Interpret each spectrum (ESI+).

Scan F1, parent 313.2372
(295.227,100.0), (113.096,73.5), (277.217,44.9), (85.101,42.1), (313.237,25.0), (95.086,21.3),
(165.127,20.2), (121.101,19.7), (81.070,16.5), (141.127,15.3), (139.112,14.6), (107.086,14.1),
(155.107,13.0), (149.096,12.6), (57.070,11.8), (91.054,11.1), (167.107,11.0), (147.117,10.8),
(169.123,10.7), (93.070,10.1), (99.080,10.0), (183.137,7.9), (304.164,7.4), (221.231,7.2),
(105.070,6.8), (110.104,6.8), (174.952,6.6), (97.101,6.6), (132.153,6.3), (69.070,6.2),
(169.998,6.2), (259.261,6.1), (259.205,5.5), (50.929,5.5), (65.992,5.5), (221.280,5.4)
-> Composition C18H33O4+; not identified further. Confidence 0.99. RT = 903 s.
Peak assignments: 313.237: C18H33O4+ precursor; 295.227: C18H31O3+; 277.217: C18H29O2+; 259.205: C18H27O+; 183.137: C11H19O2+; 169.123: C10H17O2+; 167.107: C10H15O2+; 165.127: C11H17O+; 155.107: C9H15O2+; 149.096: C10H13O+; 147.117: C11H15+; 141.127: C9H17O+; 139.112: C9H15O+; 121.101: C9H13+; 113.096: C7H13O+; 107.086: C8H11+; 105.070: C8H9+; 99.080: C6H11O+; 97.101: C7H13+; 95.086: C7H11+; 93.070: C7H9+; 91.054: C7H7+; 85.101: C6H13+; 81.070: C6H9+; 69.070: C5H9+; 57.070: C4H9+

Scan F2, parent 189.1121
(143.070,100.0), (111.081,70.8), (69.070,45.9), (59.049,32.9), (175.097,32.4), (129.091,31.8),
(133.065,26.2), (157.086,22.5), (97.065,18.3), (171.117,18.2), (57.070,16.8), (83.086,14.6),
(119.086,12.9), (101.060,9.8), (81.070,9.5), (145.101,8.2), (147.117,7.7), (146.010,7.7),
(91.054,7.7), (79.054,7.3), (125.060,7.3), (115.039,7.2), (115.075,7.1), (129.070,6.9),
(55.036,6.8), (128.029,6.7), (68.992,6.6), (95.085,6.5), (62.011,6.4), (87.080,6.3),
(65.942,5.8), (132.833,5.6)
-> Likely formula C9H16O4 ([M+H]+, ion C9H17O4+). Confidence 0.91. RT = 918 s.
Peak assignments: 175.097: C8H15O4+; 157.086: C8H13O3+; 143.070: C7H11O3+; 129.091: C7H13O2+; 125.060: C7H9O2+; 115.075: C6H11O2+; 115.039: C5H7O3+; 111.081: C7H11O+; 101.060: C5H9O2+; 97.065: C6H9O+; 95.085: C7H11+; 91.054: C7H7+; 87.080: C5H11O+; 83.086: C6H11+; 81.070: C6H9+; 79.054: C6H7+; 69.070: C5H9+; 59.049: C3H7O+; 57.070: C4H9+

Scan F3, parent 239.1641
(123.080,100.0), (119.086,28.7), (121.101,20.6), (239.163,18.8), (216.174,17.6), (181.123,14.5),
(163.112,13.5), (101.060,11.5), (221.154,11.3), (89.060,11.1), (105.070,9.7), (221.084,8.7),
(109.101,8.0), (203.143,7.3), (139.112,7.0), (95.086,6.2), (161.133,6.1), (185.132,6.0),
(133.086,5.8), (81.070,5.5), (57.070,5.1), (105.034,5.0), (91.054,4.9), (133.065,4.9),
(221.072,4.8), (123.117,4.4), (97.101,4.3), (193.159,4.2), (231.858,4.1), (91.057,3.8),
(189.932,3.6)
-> Composition C14H23O3+; not identified further. Confidence 1.00. RT = 923 s.
Peak assignments: 239.163: C14H23O3+ precursor; 221.154: C14H21O2+; 203.143: C14H19O+; 193.159: C13H21O+; 185.132: C14H17+; 181.123: C11H17O2+; 163.112: C11H15O+; 161.133: C12H17+; 139.112: C9H15O+; 123.117: C9H15+; 123.080: C8H11O+; 121.101: C9H13+; 119.086: C9H11+; 109.101: C8H13+; 105.070: C8H9+; 105.034: C7H5O+; 101.060: C5H9O2+; 97.101: C7H13+; 95.086: C7H11+; 91.054: C7H7+; 81.070: C6H9+; 57.070: C4H9+

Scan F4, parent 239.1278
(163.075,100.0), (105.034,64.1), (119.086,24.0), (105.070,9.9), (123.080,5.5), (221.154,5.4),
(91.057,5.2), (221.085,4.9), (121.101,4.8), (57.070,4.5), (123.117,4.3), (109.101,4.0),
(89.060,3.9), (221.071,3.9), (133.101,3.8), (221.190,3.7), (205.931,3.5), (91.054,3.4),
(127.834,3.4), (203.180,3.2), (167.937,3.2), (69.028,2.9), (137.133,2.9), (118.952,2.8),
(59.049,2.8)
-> Likely formula C13H18O4 ([M+H]+, ion C13H19O4+). Likely class: Benzene and substituted derivatives. Confidence 0.93. RT = 956 s.
Peak assignments: 163.075: C10H11O2+; 123.117: C9H15+; 123.080: C8H11O+; 121.101: C9H13+; 119.086: C9H11+; 109.101: C8H13+; 105.070: C8H9+; 105.034: C7H5O+; 57.070: C4H9+

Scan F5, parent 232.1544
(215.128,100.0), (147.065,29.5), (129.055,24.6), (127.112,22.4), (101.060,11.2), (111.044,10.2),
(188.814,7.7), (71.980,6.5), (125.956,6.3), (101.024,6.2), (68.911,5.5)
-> Composition C11H22NO4+; not identified further. Confidence 1.00. RT = 962 s.
Peak assignments: 215.128: C11H19O4+; 147.065: C6H11O4+; 129.055: C6H9O3+; 127.112: C8H15O+; 111.044: C6H7O2+; 101.060: C5H9O2+; 101.024: C4H5O3+

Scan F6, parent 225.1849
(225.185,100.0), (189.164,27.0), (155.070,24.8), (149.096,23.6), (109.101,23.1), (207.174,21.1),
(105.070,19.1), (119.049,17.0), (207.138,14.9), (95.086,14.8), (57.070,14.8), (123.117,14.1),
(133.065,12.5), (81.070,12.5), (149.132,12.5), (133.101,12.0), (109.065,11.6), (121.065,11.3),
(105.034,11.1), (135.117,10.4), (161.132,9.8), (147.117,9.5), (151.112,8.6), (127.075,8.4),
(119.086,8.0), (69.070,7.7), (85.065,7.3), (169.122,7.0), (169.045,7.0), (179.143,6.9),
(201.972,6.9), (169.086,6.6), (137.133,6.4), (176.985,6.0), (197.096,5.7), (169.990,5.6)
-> Composition C14H25O2+; not identified further. Confidence 0.96. RT = 968 s.
Peak assignments: 225.185: C14H25O2+ precursor; 207.174: C14H23O+; 189.164: C14H21+; 179.143: C12H19O+; 169.122: C10H17O2+; 161.132: C12H17+; 151.112: C10H15O+; 149.132: C11H17+; 147.117: C11H15+; 137.133: C10H17+; 135.117: C10H15+; 127.075: C7H11O2+; 123.117: C9H15+; 121.065: C8H9O+; 119.086: C9H11+; 109.101: C8H13+; 109.065: C7H9O+; 105.070: C8H9+; 95.086: C7H11+; 85.065: C5H9O+; 81.070: C6H9+; 69.070: C5H9+; 57.070: C4H9+

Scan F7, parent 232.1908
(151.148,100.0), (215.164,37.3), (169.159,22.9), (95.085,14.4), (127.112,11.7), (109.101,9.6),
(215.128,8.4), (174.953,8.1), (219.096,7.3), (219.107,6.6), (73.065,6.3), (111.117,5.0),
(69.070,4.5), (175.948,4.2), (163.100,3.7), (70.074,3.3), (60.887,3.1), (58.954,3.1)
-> Composition C12H26NO3+; not identified further. Confidence 1.00. RT = 982 s.
Peak assignments: 215.164: C12H23O3+; 169.159: C11H21O+; 151.148: C11H19+; 127.112: C8H15O+; 111.117: C8H15+; 109.101: C8H13+; 95.085: C7H11+; 73.065: C4H9O+; 69.070: C5H9+

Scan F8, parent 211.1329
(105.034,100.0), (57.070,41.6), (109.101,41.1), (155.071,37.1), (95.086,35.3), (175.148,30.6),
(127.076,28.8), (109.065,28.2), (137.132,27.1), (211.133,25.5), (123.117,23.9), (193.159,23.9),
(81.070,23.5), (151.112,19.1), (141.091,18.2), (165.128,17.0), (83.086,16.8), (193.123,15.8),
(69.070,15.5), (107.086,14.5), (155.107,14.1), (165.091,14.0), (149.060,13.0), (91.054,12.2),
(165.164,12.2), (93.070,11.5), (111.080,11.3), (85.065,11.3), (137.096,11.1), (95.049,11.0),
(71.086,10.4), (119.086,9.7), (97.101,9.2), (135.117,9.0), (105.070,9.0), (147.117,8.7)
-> Composition C12H19O3+; not identified further. Confidence 1.00. RT = 1003 s.
Peak assignments: 211.133: C12H19O3+ precursor; 193.123: C12H17O2+; 165.128: C11H17O+; 165.091: C10H13O2+; 155.107: C9H15O2+; 155.071: C8H11O3+; 151.112: C10H15O+; 149.060: C9H9O2+; 147.117: C11H15+; 141.091: C8H13O2+; 137.132: C10H17+; 137.096: C9H13O+; 135.117: C10H15+; 127.076: C7H11O2+; 123.117: C9H15+; 119.086: C9H11+; 111.080: C7H11O+; 109.101: C8H13+; 109.065: C7H9O+; 107.086: C8H11+; 105.070: C8H9+; 105.034: C7H5O+; 97.101: C7H13+; 95.086: C7H11+; 95.049: C6H7O+; 93.070: C7H9+; 91.054: C7H7+; 85.065: C5H9O+; 83.086: C6H11+; 81.070: C6H9+; 71.086: C5H11+; 69.070: C5H9+; 57.070: C4H9+

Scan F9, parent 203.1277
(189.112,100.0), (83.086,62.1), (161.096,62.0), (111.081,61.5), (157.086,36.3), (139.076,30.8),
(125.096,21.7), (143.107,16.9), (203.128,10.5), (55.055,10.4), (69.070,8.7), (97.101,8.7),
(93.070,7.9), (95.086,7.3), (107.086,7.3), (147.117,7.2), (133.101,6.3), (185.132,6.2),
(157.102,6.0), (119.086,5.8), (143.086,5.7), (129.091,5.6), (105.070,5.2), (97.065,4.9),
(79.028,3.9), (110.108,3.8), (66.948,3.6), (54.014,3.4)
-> Likely formula C10H18O4 ([M+H]+, ion C10H19O4+). Confidence 0.95. RT = 1013 s.
Peak assignments: 203.128: C10H19O4+ precursor; 189.112: C9H17O4+; 157.086: C8H13O3+; 143.107: C8H15O2+; 139.076: C8H11O2+; 129.091: C7H13O2+; 125.096: C8H13O+; 119.086: C9H11+; 111.081: C7H11O+; 107.086: C8H11+; 105.070: C8H9+; 97.101: C7H13+; 97.065: C6H9O+; 95.086: C7H11+; 93.070: C7H9+; 83.086: C6H11+; 69.070: C5H9+; 55.055: C4H7+
Structure candidates for C10H18O4 [M+H]+, most likely first: 8-ethoxy-8-oxooctanoic acid, CCOC(=O)CCCCCCC(=O)O: 0.18; Dimethyl suberate, COC(=O)CCCCCCC(=O)OC: 0.13; Sebacic acid, O=C(O)CCCCCCCCC(=O)O: 0.09; COC(=O)CCCCCCCC(=O)O: 0.08; other: 0.52

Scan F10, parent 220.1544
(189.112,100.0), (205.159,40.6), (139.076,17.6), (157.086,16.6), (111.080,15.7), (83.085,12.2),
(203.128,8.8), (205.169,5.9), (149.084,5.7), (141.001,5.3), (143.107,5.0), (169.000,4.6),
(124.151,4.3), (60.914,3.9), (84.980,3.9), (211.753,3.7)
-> Likely formula C10H18O4 ([M+NH4]+, ion C10H22NO4+). Likely class: Fatty Acyls. Confidence 0.94. RT = 1014 s.
Peak assignments: 203.128: C10H19O4+; 189.112: C9H17O4+; 157.086: C8H13O3+; 143.107: C8H15O2+; 139.076: C8H11O2+; 111.080: C7H11O+; 83.085: C6H11+
Structure candidates for C10H18O4 [M+NH4]+, most likely first: Dimethyl suberate, COC(=O)CCCCCCC(=O)OC: 0.43; COC(=O)CCCCCCCC(=O)O: 0.04; Sebacic acid, O=C(O)CCCCCCCCC(=O)O: 0.03; other: 0.50

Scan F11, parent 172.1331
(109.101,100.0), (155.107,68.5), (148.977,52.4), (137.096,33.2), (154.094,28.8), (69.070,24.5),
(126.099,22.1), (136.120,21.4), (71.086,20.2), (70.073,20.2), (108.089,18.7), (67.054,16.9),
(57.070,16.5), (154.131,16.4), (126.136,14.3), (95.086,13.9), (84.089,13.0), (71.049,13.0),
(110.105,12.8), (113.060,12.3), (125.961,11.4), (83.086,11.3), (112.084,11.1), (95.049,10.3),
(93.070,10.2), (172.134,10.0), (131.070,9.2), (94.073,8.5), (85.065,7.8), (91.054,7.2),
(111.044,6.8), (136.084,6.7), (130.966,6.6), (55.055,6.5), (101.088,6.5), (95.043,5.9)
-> Composition C9H18NO2+; not identified further. Confidence 0.99. RT = 1016 s.
Peak assignments: 172.134: C9H18NO2+ precursor; 155.107: C9H15O2+; 137.096: C9H13O+; 113.060: C6H9O2+; 109.101: C8H13+; 95.086: C7H11+; 95.049: C6H7O+; 93.070: C7H9+; 91.054: C7H7+; 85.065: C5H9O+; 83.086: C6H11+; 71.086: C5H11+; 71.049: C4H7O+; 69.070: C5H9+; 67.054: C5H7+; 57.070: C4H9+; 55.055: C4H7+

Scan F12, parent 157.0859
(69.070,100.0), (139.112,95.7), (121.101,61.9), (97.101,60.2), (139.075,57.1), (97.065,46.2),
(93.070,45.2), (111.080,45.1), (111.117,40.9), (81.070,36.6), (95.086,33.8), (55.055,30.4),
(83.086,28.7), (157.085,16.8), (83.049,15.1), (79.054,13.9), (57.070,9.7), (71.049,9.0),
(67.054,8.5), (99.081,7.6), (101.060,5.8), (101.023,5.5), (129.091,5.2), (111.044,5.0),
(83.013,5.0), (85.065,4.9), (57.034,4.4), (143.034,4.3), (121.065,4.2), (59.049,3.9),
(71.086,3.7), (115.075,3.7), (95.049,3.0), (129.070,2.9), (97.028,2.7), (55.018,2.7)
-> Composition C8H13O3+; not identified further. Possibly formed in the source. Confidence 0.99. RT = 1016 s.
Peak assignments: 157.085: C8H13O3+ precursor; 139.075: C8H11O2+; 129.091: C7H13O2+; 121.065: C8H9O+; 111.080: C7H11O+; 111.044: C6H7O2+; 101.060: C5H9O2+; 101.023: C4H5O3+; 99.081: C6H11O+; 97.065: C6H9O+; 95.086: C7H11+; 93.070: C7H9+; 85.065: C5H9O+; 83.086: C6H11+; 83.049: C5H7O+; 83.013: C4H3O2+; 81.070: C6H9+; 79.054: C6H7+; 71.049: C4H7O+; 69.070: C5H9+; 67.054: C5H7+; 57.070: C4H9+; 57.034: C3H5O+; 55.055: C4H7+

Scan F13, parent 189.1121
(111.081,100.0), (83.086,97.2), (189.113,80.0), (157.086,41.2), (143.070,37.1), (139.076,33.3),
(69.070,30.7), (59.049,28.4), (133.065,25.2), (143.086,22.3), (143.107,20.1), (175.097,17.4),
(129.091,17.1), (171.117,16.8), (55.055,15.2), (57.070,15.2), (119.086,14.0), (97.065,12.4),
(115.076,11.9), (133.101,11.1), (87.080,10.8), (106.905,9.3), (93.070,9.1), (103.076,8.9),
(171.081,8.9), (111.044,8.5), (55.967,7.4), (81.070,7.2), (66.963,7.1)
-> Composition C9H17O4+; not identified further. Possibly formed in the source. Confidence 1.00. RT = 1018 s.
Peak assignments: 189.113: C9H17O4+ precursor; 175.097: C8H15O4+; 157.086: C8H13O3+; 143.107: C8H15O2+; 143.070: C7H11O3+; 139.076: C8H11O2+; 129.091: C7H13O2+; 115.076: C6H11O2+; 111.081: C7H11O+; 111.044: C6H7O2+; 103.076: C5H11O2+; 97.065: C6H9O+; 93.070: C7H9+; 87.080: C5H11O+; 83.086: C6H11+; 81.070: C6H9+; 69.070: C5H9+; 59.049: C3H7O+; 57.070: C4H9+; 55.055: C4H7+

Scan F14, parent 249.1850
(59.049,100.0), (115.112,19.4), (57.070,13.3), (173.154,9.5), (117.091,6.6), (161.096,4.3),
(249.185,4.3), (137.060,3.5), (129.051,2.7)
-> Composition C16H25O2+; not identified further. Confidence 0.98. RT = 1019 s.
Peak assignments: 249.185: C16H25O2+ precursor; 173.154: C10H21O2+; 161.096: C11H13O+; 117.091: C6H13O2+; 115.112: C7H15O+; 59.049: C3H7O+; 57.070: C4H9+

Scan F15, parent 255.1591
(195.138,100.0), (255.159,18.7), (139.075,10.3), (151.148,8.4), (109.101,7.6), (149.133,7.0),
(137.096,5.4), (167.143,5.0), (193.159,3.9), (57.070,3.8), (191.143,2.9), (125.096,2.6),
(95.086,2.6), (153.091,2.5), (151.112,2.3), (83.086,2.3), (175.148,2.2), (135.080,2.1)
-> Composition C14H23O4+; not identified further. Confidence 0.99. RT = 1030 s.
Peak assignments: 255.159: C14H23O4+ precursor; 195.138: C12H19O2+; 167.143: C11H19O+; 151.148: C11H19+; 149.133: C11H17+; 139.075: C8H11O2+; 137.096: C9H13O+; 109.101: C8H13+

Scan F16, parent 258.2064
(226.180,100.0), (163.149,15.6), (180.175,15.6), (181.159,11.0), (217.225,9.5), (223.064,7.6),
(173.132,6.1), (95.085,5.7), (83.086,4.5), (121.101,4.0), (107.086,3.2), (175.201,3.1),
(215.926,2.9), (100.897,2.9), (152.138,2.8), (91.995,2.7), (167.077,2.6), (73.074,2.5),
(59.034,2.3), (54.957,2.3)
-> Likely formula C14H27NO3 ([M+H]+, ion C14H28NO3+). Likely class: Fatty Acyls. Confidence 0.93. RT = 1074 s.
Peak assignments: 226.180: C13H24NO2+; 181.159: C12H21O+; 180.175: C12H22N+; 173.132: C13H17+; 163.149: C12H19+; 121.101: C9H13+; 95.085: C7H11+; 83.086: C6H11+
Structure candidates for C14H27NO3 [M+H]+, most likely first: COC(=O)CCCCCCCCCCCC(N)=O (in silico): 0.09; 14-amino-14-oxotetradecanoic acid, NC(=O)CCCCCCCCCCCCC(=O)O (in silico): 0.03; other: 0.88

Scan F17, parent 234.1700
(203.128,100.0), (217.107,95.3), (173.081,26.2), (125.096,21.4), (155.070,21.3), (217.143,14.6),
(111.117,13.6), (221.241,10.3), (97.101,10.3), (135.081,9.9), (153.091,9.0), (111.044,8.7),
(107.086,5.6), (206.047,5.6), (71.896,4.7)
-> Likely formula C11H20O4 ([M+NH4]+, ion C11H24NO4+). Confidence 0.99. RT = 1095 s.
Peak assignments: 217.143: C11H21O4+; 203.128: C10H19O4+; 153.091: C9H13O2+; 135.081: C9H11O+; 125.096: C8H13O+; 111.117: C8H15+; 111.044: C6H7O2+; 107.086: C8H11+; 97.101: C7H13+
Structure candidates for C11H20O4 [M+NH4]+, most likely first: Dimethyl azelate, COC(=O)CCCCCCCC(=O)OC: 0.06; dimethyl 2-hexylpropanedioate, CCCCCCC(C(=O)OC)C(=O)OC: 0.05; dimethyl 2-(4-methylpentyl)propanedioate, COC(=O)C(CCCC(C)C)C(=O)OC: 0.04; 10-Methoxy-10-oxodecanoic acid, COC(=O)CCCCCCCCC(=O)O: 0.03; other: 0.82

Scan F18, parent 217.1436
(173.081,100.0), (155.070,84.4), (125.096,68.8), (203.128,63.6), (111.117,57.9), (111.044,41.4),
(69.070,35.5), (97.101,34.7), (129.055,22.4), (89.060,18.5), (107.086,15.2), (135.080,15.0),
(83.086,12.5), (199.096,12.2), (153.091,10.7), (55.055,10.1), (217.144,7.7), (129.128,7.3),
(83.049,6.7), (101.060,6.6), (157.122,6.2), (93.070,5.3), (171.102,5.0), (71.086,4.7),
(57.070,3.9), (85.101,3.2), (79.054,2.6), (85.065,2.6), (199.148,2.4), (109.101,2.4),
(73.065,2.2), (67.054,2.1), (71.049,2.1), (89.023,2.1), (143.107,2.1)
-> Likely formula C11H20O4 ([M+H]+, ion C11H21O4+). Confidence 0.96. RT = 1096 s.
Peak assignments: 217.144: C11H21O4+ precursor; 203.128: C10H19O4+; 173.081: C8H13O4+; 171.102: C9H15O3+; 157.122: C9H17O2+; 155.070: C8H11O3+; 153.091: C9H13O2+; 135.080: C9H11O+; 129.128: C8H17O+; 129.055: C6H9O3+; 125.096: C8H13O+; 111.117: C8H15+; 111.044: C6H7O2+; 107.086: C8H11+; 101.060: C5H9O2+; 97.101: C7H13+; 93.070: C7H9+; 89.060: C4H9O2+; 83.086: C6H11+; 83.049: C5H7O+; 71.086: C5H11+; 69.070: C5H9+; 55.055: C4H7+

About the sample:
Acquired on: Q Exactive HF
This injection: run type: blank; method: positive mode LC-MS/MS, Q Exactive HF
Project: DOM Interlab-LCMS 2021 - Lab24
